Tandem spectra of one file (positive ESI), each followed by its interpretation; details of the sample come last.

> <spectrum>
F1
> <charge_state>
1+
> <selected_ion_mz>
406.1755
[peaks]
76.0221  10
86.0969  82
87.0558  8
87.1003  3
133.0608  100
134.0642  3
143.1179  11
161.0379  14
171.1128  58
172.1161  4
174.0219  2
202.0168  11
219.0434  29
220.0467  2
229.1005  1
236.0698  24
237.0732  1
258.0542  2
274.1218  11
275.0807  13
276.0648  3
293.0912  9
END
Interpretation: Likely formula C15H27N5O6S ([M+H]+, ion C15H28N5O6S+). Likely class: Polypeptides. Estimated probability 1.00. It comes off at 3.1 min.
Peaks:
76.0221 C2H6NS+
86.0969 C5H12N+
87.0558 C3H7N2O+
133.0608 C4H9N2O3+
143.1179 C7H15N2O+
171.1128 C8H15N2O2+
202.0168 C7H8NO4S+
236.0698 C7H14N3O4S+
274.1218 C11H20N3O3S+
275.0807 C9H15N4O4S+
293.0912 C9H17N4O5S+

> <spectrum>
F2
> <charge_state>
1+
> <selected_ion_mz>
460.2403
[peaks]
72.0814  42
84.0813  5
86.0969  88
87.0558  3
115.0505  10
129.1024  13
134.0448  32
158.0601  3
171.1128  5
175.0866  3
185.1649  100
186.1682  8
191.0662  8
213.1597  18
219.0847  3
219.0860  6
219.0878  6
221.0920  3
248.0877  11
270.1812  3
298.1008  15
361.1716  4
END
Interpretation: Likely formula C19H33N5O8 ([M+H]+, ion C19H34N5O8+). Likely class: Polypeptides. Estimated probability 0.98. It comes off at 3.2 min.
Peaks:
72.0814 C4H10N+
84.0813 C5H10N+
86.0969 C5H12N+
115.0505 C4H7N2O2+
134.0448 C4H8NO4+
171.1128 C8H15N2O2+
185.1649 C10H21N2O+
191.0662 C6H11N2O5+
213.1597 C11H21N2O2+
219.0860 C9H15O6+
219.0878 C10H11N4O2+
248.0877 C8H14N3O6+

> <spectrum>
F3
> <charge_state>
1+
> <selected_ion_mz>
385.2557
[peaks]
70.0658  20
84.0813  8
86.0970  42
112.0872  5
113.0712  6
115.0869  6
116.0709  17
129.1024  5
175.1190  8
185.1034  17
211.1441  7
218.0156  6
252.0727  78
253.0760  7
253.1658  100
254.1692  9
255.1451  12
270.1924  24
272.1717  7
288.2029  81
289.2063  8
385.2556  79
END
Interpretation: Likely formula C17H32N6O4 ([M+H]+, ion C17H33N6O4+). Estimated probability 0.96. It comes off at 3.3 min.
Peaks:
70.0658 C4H8N+
84.0813 C5H10N+
86.0970 C5H12N+
112.0872 C5H10N3+
113.0712 C5H9N2O+
115.0869 C5H11N2O+
116.0709 C5H10NO2+
175.1190 C6H15N4O2+
185.1034 C7H13N4O2+
211.1441 C11H19N2O2+
253.1658 C12H21N4O2+
255.1451 C11H19N4O3+
270.1924 C12H24N5O2+
272.1717 C11H22N5O3+
288.2029 C12H26N5O3+
385.2556 precursor

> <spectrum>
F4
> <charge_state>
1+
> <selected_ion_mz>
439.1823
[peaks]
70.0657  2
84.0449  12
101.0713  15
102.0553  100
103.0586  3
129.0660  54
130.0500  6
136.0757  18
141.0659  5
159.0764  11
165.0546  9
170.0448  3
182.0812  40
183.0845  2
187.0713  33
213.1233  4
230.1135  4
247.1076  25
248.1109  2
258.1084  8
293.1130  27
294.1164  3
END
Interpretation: Likely formula C19H26N4O8 ([M+H]+, ion C19H27N4O8+). Likely class: Polypeptides. Estimated probability 0.99. It comes off at 3.3 min.
Peaks:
84.0449 C4H6NO+
101.0713 C4H9N2O+
102.0553 C4H8NO2+
129.0660 C5H9N2O2+
130.0500 C5H8NO3+
136.0757 C8H10NO+
141.0659 C6H9N2O2+
159.0764 C6H11N2O3+
165.0546 C9H9O3+
182.0812 C9H12NO3+
187.0713 C7H11N2O4+
230.1135 C9H16N3O4+
247.1076 C13H15N2O3+
258.1084 C10H16N3O5+
293.1130 C14H17N2O5+
Chance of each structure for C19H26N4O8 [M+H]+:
0.18 CC(N)C(=O)NCC(=O)NC(CCC(=O)O)C(=O)NC(Cc1ccc(O)cc1)C(=O)O (in silico)
0.82 not listed

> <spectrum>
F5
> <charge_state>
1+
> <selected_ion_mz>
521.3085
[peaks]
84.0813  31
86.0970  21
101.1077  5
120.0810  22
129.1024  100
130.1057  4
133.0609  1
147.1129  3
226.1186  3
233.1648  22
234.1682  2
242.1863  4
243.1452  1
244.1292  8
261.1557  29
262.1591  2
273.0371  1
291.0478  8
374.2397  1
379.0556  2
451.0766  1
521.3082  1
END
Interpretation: Likely formula C25H40N6O6 ([M+H]+, ion C25H41N6O6+). Likely class: Polypeptides. Estimated probability 0.99. It comes off at 3.4 min.
Peaks:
84.0813 C5H10N+
86.0970 C5H12N+
101.1077 C5H13N2+
120.0810 C8H10N+
233.1648 C14H21N2O+
242.1863 C12H24N3O2+
244.1292 C10H18N3O4+
261.1557 C10H21N4O4+
521.3082 precursor

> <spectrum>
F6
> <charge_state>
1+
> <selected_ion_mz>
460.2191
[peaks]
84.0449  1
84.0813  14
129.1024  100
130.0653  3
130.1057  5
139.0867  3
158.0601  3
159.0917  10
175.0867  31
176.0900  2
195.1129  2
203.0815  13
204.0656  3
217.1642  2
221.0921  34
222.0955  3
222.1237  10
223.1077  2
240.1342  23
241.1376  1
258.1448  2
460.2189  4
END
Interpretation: Composition C22H30N5O6+; not identified further. Estimated probability 0.92. It comes off at 3.7 min.
Peaks:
84.0813 C5H10N+
159.0917 C10H11N2+
175.0867 C10H11N2O+
203.0815 C11H11N2O2+
221.0921 C11H13N2O3+
222.1237 C11H16N3O2+
240.1342 C11H18N3O3+
460.2189 precursor

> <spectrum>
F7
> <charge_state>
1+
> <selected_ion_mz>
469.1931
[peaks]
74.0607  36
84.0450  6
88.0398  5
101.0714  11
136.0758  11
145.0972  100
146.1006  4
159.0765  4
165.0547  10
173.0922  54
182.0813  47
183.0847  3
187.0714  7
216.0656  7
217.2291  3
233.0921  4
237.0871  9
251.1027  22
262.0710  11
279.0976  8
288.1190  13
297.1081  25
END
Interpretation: Likely formula C20H28N4O9 ([M+H]+, ion C20H29N4O9+). Likely class: Polypeptides. Estimated probability 0.99. It comes off at 3.7 min.
Peaks:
74.0607 C3H8NO+
84.0450 C4H6NO+
88.0398 C3H6NO2+
101.0714 C4H9N2O+
136.0758 C8H10NO+
145.0972 C6H13N2O2+
165.0547 C9H9O3+
173.0922 C7H13N2O3+
182.0813 C9H12NO3+
187.0714 C7H11N2O4+
216.0656 C12H10NO3+
237.0871 C11H13N2O4+
251.1027 C12H15N2O4+
262.0710 C13H12NO5+
279.0976 C13H15N2O5+
288.1190 C11H18N3O6+
297.1081 C13H17N2O6+
Chance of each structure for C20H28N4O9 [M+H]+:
0.16 CC(NC(=O)C(N)C(C)O)C(=O)NC(CC(=O)O)C(=O)NC(Cc1ccc(O)cc1)C(=O)O (in silico)
0.84 not listed

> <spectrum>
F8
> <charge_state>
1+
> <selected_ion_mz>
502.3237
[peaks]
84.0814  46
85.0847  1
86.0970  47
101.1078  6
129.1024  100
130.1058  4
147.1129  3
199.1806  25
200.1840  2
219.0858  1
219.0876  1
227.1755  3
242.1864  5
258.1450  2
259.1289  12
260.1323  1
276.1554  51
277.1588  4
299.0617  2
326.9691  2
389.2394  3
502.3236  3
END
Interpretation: Likely formula C23H43N5O7 ([M+H]+, ion C23H44N5O7+). Likely class: Polypeptides. Estimated probability 0.99. It comes off at 3.9 min.
Peaks:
84.0814 C5H10N+
86.0970 C5H12N+
101.1078 C5H13N2+
199.1806 C11H23N2O+
242.1864 C12H24N3O2+
259.1289 C11H19N2O5+
276.1554 C11H22N3O5+
502.3236 precursor

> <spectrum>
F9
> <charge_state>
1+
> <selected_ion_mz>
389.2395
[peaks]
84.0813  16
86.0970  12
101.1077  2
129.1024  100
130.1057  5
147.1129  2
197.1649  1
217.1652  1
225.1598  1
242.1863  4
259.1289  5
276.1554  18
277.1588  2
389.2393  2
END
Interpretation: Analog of H-Lys-Leu-OH (CC(C)CC(NC(=O)C(N)CCCCN)C(=O)O); mass difference +129.0426, +C5H7NO3. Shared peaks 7, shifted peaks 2. Formula C17H32N4O6, [M+H]+. Treat the relationship as a lead only. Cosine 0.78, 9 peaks. It comes off at 3.9 min.
Peaks:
84.0813 C5H10N+
86.0970 C5H12N+
101.1077 C5H13N2+
147.1129 C6H15N2O2+
197.1649 C11H21N2O+
225.1598 C12H21N2O2+
242.1863 C12H24N3O2+
259.1289 C11H19N2O5+
276.1554 C11H22N3O5+
389.2393 precursor

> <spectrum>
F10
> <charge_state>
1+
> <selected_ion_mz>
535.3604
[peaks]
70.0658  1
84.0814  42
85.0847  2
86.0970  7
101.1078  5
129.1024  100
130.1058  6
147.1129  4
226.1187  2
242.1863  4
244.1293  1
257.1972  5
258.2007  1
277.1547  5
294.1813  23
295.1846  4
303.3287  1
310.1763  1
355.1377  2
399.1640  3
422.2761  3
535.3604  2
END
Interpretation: Likely formula C27H46N6O5 ([M+H]+, ion C27H47N6O5+). Likely class: Polypeptides. Estimated probability 1.00. It comes off at 4.0 min.
Peaks:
84.0814 C5H10N+
86.0970 C5H12N+
101.1078 C5H13N2+
147.1129 C6H15N2O2+
257.1972 C12H25N4O2+
277.1547 C15H21N2O3+
294.1813 C15H24N3O3+
535.3604 precursor
Chance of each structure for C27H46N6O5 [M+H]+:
0.09 CCC(C)C(N)C(=O)NC(CCCCN)C(=O)NC(CCCCN)C(=O)NC(Cc1ccccc1)C(=O)O (in silico)
0.03 CC(C)CC(N)C(=O)NC(CCCCN)C(=O)NC(CCCCN)C(=O)NC(Cc1ccccc1)C(=O)O (in silico)
0.88 not listed

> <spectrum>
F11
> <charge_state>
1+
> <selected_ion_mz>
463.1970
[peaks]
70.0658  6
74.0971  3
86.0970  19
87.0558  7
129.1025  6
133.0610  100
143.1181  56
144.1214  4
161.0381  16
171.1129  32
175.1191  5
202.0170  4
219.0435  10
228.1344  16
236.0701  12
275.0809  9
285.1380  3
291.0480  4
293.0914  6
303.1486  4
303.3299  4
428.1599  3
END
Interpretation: Likely formula C17H30N6O7S ([M+H]+, ion C17H31N6O7S+). Likely class: Polypeptides. Estimated probability 0.99. It comes off at 4.1 min.
Peaks:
70.0658 C4H8N+
86.0970 C5H12N+
87.0558 C3H7N2O+
133.0610 C4H9N2O3+
143.1181 C7H15N2O+
171.1129 C8H15N2O2+
175.1191 C6H15N4O2+
228.1344 C10H18N3O3+
275.0809 C9H15N4O4S+
293.0914 C9H17N4O5S+
303.1486 C12H23N4O3S+

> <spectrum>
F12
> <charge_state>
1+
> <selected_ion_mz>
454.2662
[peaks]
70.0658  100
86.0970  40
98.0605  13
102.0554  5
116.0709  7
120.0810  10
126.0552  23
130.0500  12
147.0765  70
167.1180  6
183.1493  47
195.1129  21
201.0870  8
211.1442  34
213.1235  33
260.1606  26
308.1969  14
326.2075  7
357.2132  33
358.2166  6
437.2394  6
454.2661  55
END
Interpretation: Likely formula C21H35N5O6 ([M+H]+, ion C21H36N5O6+). Likely class: Polypeptides. Estimated probability 0.99. It comes off at 4.1 min.
Peaks:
70.0658 C4H8N+
86.0970 C5H12N+
98.0605 C5H8NO+
102.0554 C4H8NO2+
116.0709 C5H10NO2+
120.0810 C8H10N+
126.0552 C6H8NO2+
130.0500 C5H8NO3+
147.0765 C5H11N2O3+
167.1180 C9H15N2O+
183.1493 C10H19N2O+
195.1129 C10H15N2O2+
201.0870 C8H13N2O4+
211.1442 C11H19N2O2+
213.1235 C10H17N2O3+
260.1606 C11H22N3O4+
308.1969 C16H26N3O3+
326.2075 C16H28N3O4+
357.2132 C16H29N4O5+
437.2394 C21H33N4O6+
454.2661 precursor

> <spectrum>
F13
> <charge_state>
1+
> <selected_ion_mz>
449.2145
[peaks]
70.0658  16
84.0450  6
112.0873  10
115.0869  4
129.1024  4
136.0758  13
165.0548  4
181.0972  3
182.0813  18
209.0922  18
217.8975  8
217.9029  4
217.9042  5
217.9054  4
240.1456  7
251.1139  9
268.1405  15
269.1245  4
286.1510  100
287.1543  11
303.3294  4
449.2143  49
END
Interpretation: Likely formula C20H28N6O6 ([M+H]+, ion C20H29N6O6+). Estimated probability 0.95. It comes off at 4.3 min.
Peaks:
70.0658 C4H8N+
84.0450 C4H6NO+
112.0873 C5H10N3+
115.0869 C5H11N2O+
136.0758 C8H10NO+
165.0548 C9H9O3+
182.0813 C9H12NO3+
209.0922 C10H13N2O3+
240.1456 C10H18N5O2+
251.1139 C11H15N4O3+
268.1405 C11H18N5O3+
269.1245 C11H17N4O4+
286.1510 C11H20N5O4+
449.2143 precursor

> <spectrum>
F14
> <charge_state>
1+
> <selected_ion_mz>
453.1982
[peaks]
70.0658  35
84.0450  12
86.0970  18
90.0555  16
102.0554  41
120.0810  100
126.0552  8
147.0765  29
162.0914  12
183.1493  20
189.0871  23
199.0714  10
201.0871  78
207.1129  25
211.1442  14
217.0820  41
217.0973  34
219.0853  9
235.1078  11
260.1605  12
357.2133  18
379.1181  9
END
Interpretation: Likely formula C20H28N4O8 ([M+H]+, ion C20H29N4O8+). Estimated probability 0.96. It comes off at 4.3 min.
Peaks:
70.0658 C4H8N+
84.0450 C4H6NO+
86.0970 C5H12N+
90.0555 C3H8NO2+
102.0554 C4H8NO2+
120.0810 C8H10N+
126.0552 C6H8NO2+
147.0765 C5H11N2O3+
162.0914 C10H12NO+
183.1493 C10H19N2O+
189.0871 C7H13N2O4+
199.0714 C8H11N2O4+
201.0871 C8H13N2O4+
207.1129 C11H15N2O2+
211.1442 C11H19N2O2+
217.0820 C8H13N2O5+
217.0973 C12H13N2O2+
235.1078 C12H15N2O3+
260.1605 C11H22N3O4+
Chance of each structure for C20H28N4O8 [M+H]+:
0.15 CC(NC(=O)C(CCC(=O)O)NC(=O)C(CO)NC(=O)C(N)Cc1ccccc1)C(=O)O (in silico)
0.85 not listed

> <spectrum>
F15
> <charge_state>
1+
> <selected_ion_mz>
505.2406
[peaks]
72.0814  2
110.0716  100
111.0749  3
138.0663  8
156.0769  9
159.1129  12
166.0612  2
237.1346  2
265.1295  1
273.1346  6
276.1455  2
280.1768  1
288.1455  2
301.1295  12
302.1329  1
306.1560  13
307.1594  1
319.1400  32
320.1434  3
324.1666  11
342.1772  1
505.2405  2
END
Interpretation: Likely formula C23H32N6O7 ([M+H]+, ion C23H33N6O7+). Likely class: Polypeptides. Estimated probability 1.00. It comes off at 4.4 min.
Peaks:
110.0716 C5H8N3+
138.0663 C6H8N3O+
156.0769 C6H10N3O2+
159.1129 C7H15N2O2+
273.1346 C14H17N4O2+
301.1295 C15H17N4O3+
306.1560 C14H20N5O3+
319.1400 C15H19N4O4+
324.1666 C14H22N5O4+
505.2405 precursor
Chance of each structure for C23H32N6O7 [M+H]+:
0.18 CC(C)C(NC(=O)C(N)CO)C(=O)NC(Cc1cnc[nH]1)C(=O)NC(Cc1ccc(O)cc1)C(=O)O (in silico)
0.82 not listed

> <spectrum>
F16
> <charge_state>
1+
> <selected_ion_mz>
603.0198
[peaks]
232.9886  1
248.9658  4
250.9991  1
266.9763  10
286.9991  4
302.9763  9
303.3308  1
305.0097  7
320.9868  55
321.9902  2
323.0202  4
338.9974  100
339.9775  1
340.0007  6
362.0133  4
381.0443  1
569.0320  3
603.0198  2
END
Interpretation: Unknown. It comes off at 4.4 min.

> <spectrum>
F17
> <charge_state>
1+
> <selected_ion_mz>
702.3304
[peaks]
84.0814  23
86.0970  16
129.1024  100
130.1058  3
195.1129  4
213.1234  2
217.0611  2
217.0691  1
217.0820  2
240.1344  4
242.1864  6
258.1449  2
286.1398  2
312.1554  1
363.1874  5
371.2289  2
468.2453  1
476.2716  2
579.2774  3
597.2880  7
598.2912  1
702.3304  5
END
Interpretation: Likely formula C29H47N7O13 ([M+H]+, ion C29H48N7O13+). Likely class: Polypeptides. Estimated probability 0.93. It comes off at 4.4 min.
Peaks:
84.0814 C5H10N+
86.0970 C5H12N+
195.1129 C10H15N2O2+
242.1864 C12H24N3O2+
363.1874 C14H27N4O7+
597.2880 C26H41N6O10+
702.3304 precursor

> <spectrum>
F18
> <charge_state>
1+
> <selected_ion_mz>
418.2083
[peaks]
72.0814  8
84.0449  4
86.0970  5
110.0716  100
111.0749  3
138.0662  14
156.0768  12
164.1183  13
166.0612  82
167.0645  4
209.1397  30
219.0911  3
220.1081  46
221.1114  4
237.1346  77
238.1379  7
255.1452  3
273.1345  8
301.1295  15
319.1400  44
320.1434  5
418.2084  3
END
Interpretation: Likely formula C20H27N5O5 ([M+H]+, ion C20H28N5O5+). Likely class: Polypeptides. Estimated probability 1.00. It comes off at 4.5 min.
Peaks:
72.0814 C4H10N+
84.0449 C4H6NO+
86.0970 C5H12N+
110.0716 C5H8N3+
138.0662 C6H8N3O+
156.0768 C6H10N3O2+
164.1183 C9H14N3+
166.0612 C7H8N3O2+
209.1397 C10H17N4O+
220.1081 C11H14N3O2+
237.1346 C11H17N4O2+
273.1345 C14H17N4O2+
301.1295 C15H17N4O3+
319.1400 C15H19N4O4+
418.2084 precursor
Chance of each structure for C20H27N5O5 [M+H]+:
0.50 CC(C)C(N)C(=O)NC(Cc1cnc[nH]1)C(=O)NC(Cc1ccc(O)cc1)C(=O)O
0.50 not listed

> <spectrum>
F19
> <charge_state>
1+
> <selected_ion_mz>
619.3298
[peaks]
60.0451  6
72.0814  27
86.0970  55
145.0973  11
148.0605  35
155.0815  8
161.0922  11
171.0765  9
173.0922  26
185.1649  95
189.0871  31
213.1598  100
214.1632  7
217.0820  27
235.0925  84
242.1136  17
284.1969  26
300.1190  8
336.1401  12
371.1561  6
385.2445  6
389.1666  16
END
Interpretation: Likely formula C26H46N6O11 ([M+H]+, ion C26H47N6O11+). Likely class: Polypeptides. Estimated probability 0.99. It comes off at 4.5 min.
Peaks:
60.0451 C2H6NO+
72.0814 C4H10N+
86.0970 C5H12N+
145.0973 C6H13N2O2+
148.0605 C5H10NO4+
155.0815 C7H11N2O2+
161.0922 C6H13N2O3+
171.0765 C7H11N2O3+
173.0922 C7H13N2O3+
185.1649 C10H21N2O+
189.0871 C7H13N2O4+
213.1598 C11H21N2O2+
217.0820 C8H13N2O5+
235.0925 C8H15N2O6+
242.1136 C10H16N3O4+
284.1969 C14H26N3O3+
300.1190 C12H18N3O6+
336.1401 C12H22N3O8+
389.1666 C15H25N4O8+

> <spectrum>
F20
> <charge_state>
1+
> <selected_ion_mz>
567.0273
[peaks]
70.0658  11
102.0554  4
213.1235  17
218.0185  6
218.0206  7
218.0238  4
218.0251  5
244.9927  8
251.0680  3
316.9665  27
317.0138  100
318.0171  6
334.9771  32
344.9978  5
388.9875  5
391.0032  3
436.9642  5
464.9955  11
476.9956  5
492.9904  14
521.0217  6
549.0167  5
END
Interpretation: Unassigned. It comes off at 4.7 min.

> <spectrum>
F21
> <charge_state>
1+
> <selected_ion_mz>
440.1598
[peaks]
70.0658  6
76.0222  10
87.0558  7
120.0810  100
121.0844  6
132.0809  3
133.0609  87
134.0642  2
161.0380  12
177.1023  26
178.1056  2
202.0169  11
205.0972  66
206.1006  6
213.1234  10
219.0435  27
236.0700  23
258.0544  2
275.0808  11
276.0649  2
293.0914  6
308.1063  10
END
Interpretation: Likely formula C18H25N5O6S ([M+H]+, ion C18H26N5O6S+). Likely class: Polypeptides. Estimated probability 1.00. It comes off at 4.7 min.
Peaks:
70.0658 C4H8N+
76.0222 C2H6NS+
87.0558 C3H7N2O+
120.0810 C8H10N+
133.0609 C4H9N2O3+
177.1023 C10H13N2O+
202.0169 C7H8NO4S+
205.0972 C11H13N2O2+
213.1234 C10H17N2O3+
308.1063 C14H18N3O3S+
Chance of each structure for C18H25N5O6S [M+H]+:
0.16 NC(=O)CC(NC(=O)C(CS)NC(=O)CNC(=O)C(N)Cc1ccccc1)C(=O)O (in silico)
0.84 not listed

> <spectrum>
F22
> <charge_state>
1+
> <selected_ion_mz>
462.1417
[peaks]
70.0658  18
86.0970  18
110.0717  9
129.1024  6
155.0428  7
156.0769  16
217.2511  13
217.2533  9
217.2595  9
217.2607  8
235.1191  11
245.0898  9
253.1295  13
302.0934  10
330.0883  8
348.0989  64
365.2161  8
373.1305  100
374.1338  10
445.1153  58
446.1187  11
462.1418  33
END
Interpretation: Likely formula C18H25N5O6S ([M+Na]+, ion C18H25N5NaO6S+). Likely class: Polypeptides. Estimated probability 0.99. It comes off at 4.7 min.
Peaks:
70.0658 C4H8N+
86.0970 C5H12N+
110.0717 C5H8N3+
155.0428 C4H8N2NaO3+
156.0769 C6H10N3O2+
235.1191 C11H15N4O2+
245.0898 C11H14N2NaO3+
253.1295 C11H17N4O3+
302.0934 C13H17N3NaO2S+
330.0883 C14H17N3NaO3S+
348.0989 C14H19N3NaO4S+
373.1305 C16H22N4NaO3S+
445.1153 C18H22N4NaO6S+
462.1418 precursor

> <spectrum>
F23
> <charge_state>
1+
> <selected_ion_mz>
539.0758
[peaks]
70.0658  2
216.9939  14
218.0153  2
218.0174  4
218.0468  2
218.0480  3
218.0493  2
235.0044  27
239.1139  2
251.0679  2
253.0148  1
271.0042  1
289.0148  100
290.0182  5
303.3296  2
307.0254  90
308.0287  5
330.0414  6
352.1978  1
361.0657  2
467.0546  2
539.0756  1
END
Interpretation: Unknown. It comes off at 4.8 min.

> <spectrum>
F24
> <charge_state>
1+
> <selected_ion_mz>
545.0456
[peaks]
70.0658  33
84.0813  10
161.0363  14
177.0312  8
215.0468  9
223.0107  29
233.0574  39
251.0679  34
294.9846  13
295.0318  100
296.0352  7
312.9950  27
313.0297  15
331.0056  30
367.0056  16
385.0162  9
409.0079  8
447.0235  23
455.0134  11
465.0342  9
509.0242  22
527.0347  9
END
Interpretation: Ion C16H11F2N8O12+; neutral C16H10F2N8O12, RDBE 15; structure open. It comes off at 4.8 min.
Peaks:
509.0242 C16H7F2N8O10+
527.0347 C16H9F2N8O11+

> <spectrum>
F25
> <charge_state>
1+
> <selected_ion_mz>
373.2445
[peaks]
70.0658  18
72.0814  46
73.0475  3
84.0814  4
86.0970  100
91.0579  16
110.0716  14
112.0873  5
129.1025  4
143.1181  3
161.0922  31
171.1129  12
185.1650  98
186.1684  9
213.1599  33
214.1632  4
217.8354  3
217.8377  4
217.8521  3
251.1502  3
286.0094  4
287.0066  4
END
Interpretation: Likely formula C17H32N4O5 ([M+H]+, ion C17H33N4O5+). Likely class: Polypeptides. Estimated probability 0.96. It comes off at 4.8 min.
Peaks:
70.0658 C4H8N+
72.0814 C4H10N+
86.0970 C5H12N+
110.0716 C5H8N3+
112.0873 C5H10N3+
161.0922 C6H13N2O3+
171.1129 C8H15N2O2+
185.1650 C10H21N2O+
213.1599 C11H21N2O2+
Chance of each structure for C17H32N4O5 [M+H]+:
0.15 CCC(C)C(NC(=O)C(N)C(C)C)C(=O)NC(C)C(=O)NC(C)C(=O)O (in silico)
0.85 not listed

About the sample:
Species: Vipera
Instrument: Q Exactive HF
Preparation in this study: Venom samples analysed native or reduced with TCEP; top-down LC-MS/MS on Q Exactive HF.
Sample: material: venom; treatment: reduced with TCEP
Dataset: Top-down venomics of 12 turkish viper species
